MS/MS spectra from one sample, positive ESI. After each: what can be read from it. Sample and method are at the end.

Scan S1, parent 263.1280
143.086 | 100 <C11H11+>
189.091 | 40 <C12H13O2+ (loss of C3H6O2)>
171.117 | 15 <C13H15+ (loss of C2H4O4)>
217.123 | 9 <C14H17O2+ (loss of CH2O2)>
199.112 | 5 <C14H15O+ (loss of CH2O2 + H2O)>
Ion formula C15H19O4+; adduct and structure open. (p = 1.00). Elutes at 7.5 min.

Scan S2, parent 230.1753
198.149 | 100 <C11H20NO2+ (loss of CH4O)>
135.117 | 31 <C10H15+ (loss of C2H9NO3)>
153.128 | 21 <C10H17O+ (loss of C2H7NO2)>
152.144 | 17 <C10H18N+ (loss of C2H6O3)>
143.086 | 11
180.138 | 10 <C11H18NO+ (loss of CH6O2)>
107.086 | 7 <C8H11+>
170.154 | 6 <C10H20NO+ (loss of C2H4O2)>
163.112 | 6 <C11H15O+ (loss of CH9NO2)>
97.065 | 6 <C6H9O+>
93.070 | 6 <C7H9+>
211.993 | 5
195.138 | 5 <C12H19O2+ (loss of H2O + NH3)>
81.070 | 4 <C6H9+>
Likely formula C12H23NO3 ([M+H]+, ion C12H24NO3+). Likely class: Fatty Acyls. (p = 0.99). Elutes at 7.6 min.

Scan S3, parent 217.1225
143.086 | 100 <C11H11+ (loss of C3H6O2)>
171.117 | 48 <C13H15+ (loss of CH2O2)>
129.070 | 19 <C10H9+ (loss of C4H8O2)>
159.117 | 8 <C12H15+ (loss of C2H2O2)>
217.123 | 8 <C14H17O2+ precursor>
133.065 | 6 <C9H9O+ (loss of C5H8O)>
157.101 | 5 <C12H13+ (loss of C2H4O2)>
199.112 | 5 <C14H15O+ (loss of H2O)>
199.148 | 5
161.060 | 4 <C10H9O2+ (loss of C4H8)>
128.062 | 4
Ion formula C14H17O2+; adduct and structure open. (p = 1.00). Elutes at 7.6 min.

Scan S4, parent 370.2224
335.186 | 100 <C19H27O5+ (loss of H2O + NH3)>
317.175 | 36 <C19H25O4+ (loss of 2 H2O + NH3)>
271.169 | 35 <C18H23O2+ (loss of CH9NO4)>
289.180 | 32 <C18H25O3+ (loss of CH7NO3)>
353.159 | 32
335.148 | 27
353.197 | 27 <C19H29O6+ (loss of NH3)>
307.191 | 24 <C18H27O4+ (loss of CH5NO2)>
307.154 | 20 <C17H23O5+ (loss of C2H9NO)>
149.096 | 17 <C10H13O+>
299.164 | 16 <C19H23O3+ (loss of H9NO3)>
233.118 | 14
205.122 | 13 <C13H17O2+>
95.049 | 13 <C6H7O+>
Likely formula C19H28O6 ([M+NH4]+, ion C19H32NO6+). (p = 0.93). Elutes at 7.6 min.

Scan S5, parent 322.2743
322.274 | 100 <C20H36NO2+ precursor>
138.128 | 19 <C9H16N+>
305.175 | 16
304.263 | 12 <C20H34NO+ (loss of H2O)>
287.164 | 12
290.247 | 10 <C19H32NO+ (loss of CH4O)>
305.138 | 8
95.086 | 8 <C7H11+>
93.070 | 8 <C7H9+>
119.086 | 7 <C9H11+>
107.086 | 6 <C8H11+>
91.054 | 6 <C7H7+>
81.070 | 6 <C6H9+>
259.170 | 6
Ion formula C20H36NO2+; adduct and structure open. (p = 1.00). Elutes at 7.6 min.

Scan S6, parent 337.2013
337.201 | 100 <C19H29O5+ precursor>
235.133 | 83 <C14H19O3+>
123.117 | 46 <C9H15+>
319.154 | 46
319.191 | 40 <C19H27O4+ (loss of H2O)>
151.076 | 39 <C9H11O2+>
107.086 | 37 <C8H11+>
119.086 | 36 <C9H11+>
95.086 | 34 <C7H11+>
273.149 | 33 <C17H21O3+ (loss of C2H8O2)>
121.101 | 32 <C9H13+>
109.101 | 31 <C8H13+>
159.117 | 31 <C12H15+>
133.101 | 30 <C10H13+>
Ion formula C19H29O5+; adduct and structure open. (p = 1.00). Elutes at 7.6 min.

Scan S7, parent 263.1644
263.164 | 100 <C16H23O3+ precursor>
143.086 | 21 <C11H11+>
245.154 | 16 <C16H21O2+ (loss of H2O)>
189.091 | 14 <C12H13O2+ (loss of C4H10O)>
147.081 | 12 <C10H11O+>
203.143 | 11 <C14H19O+ (loss of C2H4O2)>
161.096 | 10 <C11H13O+>
245.117 | 10
119.086 | 9 <C9H11+>
133.101 | 8 <C10H13+>
185.133 | 8 <C14H17+ (loss of C2H6O3)>
159.117 | 8 <C12H15+>
157.101 | 8 <C12H13+>
207.102 | 8
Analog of parthenolide (C=C1C(=O)OC2C1CCC(C)=CCCC1(C)OC21); mass difference +14.0157, +CH2. That gives C16H22O3 ([M+H]+). The scaffold is a hypothesis. Elutes at 7.6 min.

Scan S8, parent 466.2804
448.270 | 100 <C25H38NO6+ (loss of H2O)>
466.281 | 74 <C25H40NO7+ precursor>
102.055 | 18 <C4H8NO2+>
84.045 | 12 <C4H6NO+>
234.149 | 11 <C14H20NO2+>
142.086 | 10 <C7H12NO2+>
124.076 | 10 <C7H10NO+>
431.205 | 7
222.149 | 5 <C13H20NO2+>
119.086 | 5 <C9H11+>
449.221 | 5
133.101 | 4 <C10H13+>
125.060 | 4 <C7H9O2+>
385.201 | 4 <C23H29O5+ (loss of C2H11NO2)>
Ion formula C25H40NO7+; adduct and structure open. (p = 1.00). Elutes at 7.7 min.

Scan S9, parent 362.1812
345.155 | 100 <C16H25O8+ (loss of NH3)>
155.070 | 53 <C8H11O3+>
173.081 | 39 <C8H13O4+>
217.107 | 25 <C10H17O5+>
111.044 | 8 <C6H7O2+>
327.159 | 5
83.049 | 5 <C5H7O+>
Likely formula C16H24O8 ([M+NH4]+, ion C16H28NO8+). Likely class: Carboxylic acids and derivatives. (p = 0.98). Elutes at 7.7 min.
Chance of each structure for C16H24O8 [M+NH4]+: 1,4,11,14-tetraoxacycloicosane-5,10,15,20-tetrone, O=C1CCCCC(=O)OCCOC(=O)CCCCC(=O)OCCO1, p=0.43 | 1,6,11,16-tetraoxacycloicosane-2,5,12,15-tetrone, O=C1CCC(=O)OCCCCOC(=O)CCC(=O)OCCCCO1, p=0.03 | other, p=0.54

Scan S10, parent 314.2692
172.133 | 100 <C9H18NO2+>
142.159 | 79 <C9H20N+>
154.123 | 43 <C9H16NO+>
109.101 | 11 <C8H13+>
314.272 | 5 <C18H36NO3+ precursor>
Ion formula C18H36NO3+; adduct and structure open. (p = 0.99). Elutes at 7.7 min.

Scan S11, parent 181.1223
107.086 | 100 <C8H11+ (loss of C3H6O2)>
121.101 | 95 <C9H13+ (loss of C2H4O2)>
149.096 | 49 <C10H13O+ (loss of CH4O)>
181.122 | 39 <C11H17O2+ precursor>
93.070 | 25 <C7H9+ (loss of C4H8O2)>
105.070 | 23 <C8H9+ (loss of C3H8O2)>
163.112 | 16 <C11H15O+ (loss of H2O)>
79.054 | 15 <C6H7+>
135.117 | 11 <C10H15+ (loss of CH2O2)>
131.086 | 9 <C10H11+ (loss of CH6O2)>
123.081 | 8 <C8H11O+ (loss of C3H6O)>
125.060 | 5 <C7H9O2+ (loss of C4H8)>
91.054 | 4 <C7H7+ (loss of C4H10O2)>
121.065 | 4 <C8H9O+ (loss of C3H8O)>
Ion formula C11H17O2+; adduct and structure open. (p = 1.00). Elutes at 7.7 min.

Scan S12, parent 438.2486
420.239 | 100 <C23H34NO6+ (loss of H2O)>
438.250 | 67 <C23H36NO7+ precursor>
114.055 | 26
403.174 | 24
403.214 | 21
206.118 | 19 <C12H16NO2+>
385.204 | 17
421.180 | 17
357.207 | 15 <C22H29O4+ (loss of CH7NO3)>
375.178 | 14
357.169 | 13 <C21H25O5+ (loss of C2H11NO2)>
339.196 | 10 <C22H27O3+ (loss of CH9NO4)>
121.101 | 10 <C9H13+>
93.070 | 10 <C7H9+>
Ion formula C23H36NO7+; adduct and structure open. (p = 0.96). Elutes at 7.7 min.

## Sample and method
Source given for the study: environmental samples
Instrument: Q Exactive
Preparation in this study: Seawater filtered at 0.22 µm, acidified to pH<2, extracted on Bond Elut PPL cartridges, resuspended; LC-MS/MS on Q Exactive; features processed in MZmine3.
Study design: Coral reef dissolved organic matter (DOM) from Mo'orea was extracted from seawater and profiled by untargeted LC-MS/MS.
Material: seawater DOM (PPL extract)
Setting: coral reef, Mo'orea
Method: Q Exactive LC-MS/MS, PPL extract
Data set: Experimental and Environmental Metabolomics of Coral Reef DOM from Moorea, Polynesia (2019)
